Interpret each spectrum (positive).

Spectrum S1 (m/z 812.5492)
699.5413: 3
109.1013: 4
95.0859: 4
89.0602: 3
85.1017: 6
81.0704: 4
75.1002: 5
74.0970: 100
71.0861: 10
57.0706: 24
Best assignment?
No annotation. It comes off at 11.8 min.

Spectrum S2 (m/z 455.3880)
243.2102: 41 <C18H27+>
229.1948: 30 <C17H25+>
177.1637: 91 <C13H21+>
163.1482: 34 <C12H19+>
161.1324: 35
159.1169: 37
149.1323: 38
147.1166: 35
145.1010: 34
137.1324: 56 <C10H17+>
135.1168: 59
131.0856: 31
123.1168: 36
121.1013: 76
109.1014: 63 <C8H13+>
107.0858: 61 <C8H11+>
95.0859: 100 <C7H11+>
93.0704: 31 <C7H9+>
81.0704: 73 <C6H9+>
71.0861: 40 <C5H11+>
69.0704: 30 <C5H9+>
57.0705: 62 <C4H9+>
What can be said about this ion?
Composition C31H51O2+; not identified further. It comes off at 11.9 min.

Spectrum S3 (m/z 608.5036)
573.4655: 17 <C40H61O2+ (loss of H2O + NH3)>
245.2263: 16 <C18H29+>
205.1953: 10 <C15H25+>
192.1828: 17
191.1794: 100 <C14H23+>
175.1481: 10 <C13H19+>
173.1325: 33
163.1481: 23 <C12H19+>
159.1168: 10
149.1325: 26
147.1168: 20
137.1325: 13 <C10H17+>
135.1169: 24
133.1012: 30
123.1169: 16
121.1013: 23
109.1015: 31 <C8H13+>
107.0858: 15 <C8H11+>
95.0860: 37 <C7H11+>
81.0704: 18 <C6H9+>
74.0970: 32
69.0705: 10 <C5H9+>
What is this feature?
Composition C40H66NO3+; not identified further. It comes off at 12.0 min.

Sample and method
Source given for the study: environmental samples
MS platform: Q Exactive HF
Preparation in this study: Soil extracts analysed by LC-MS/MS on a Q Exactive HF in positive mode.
This injection: setting: forest; method: positive mode LC-MS/MS, Q Exactive HF; material: forest soil
Study: Tuebingen Forest Soil Meta-Metabolome
Accession: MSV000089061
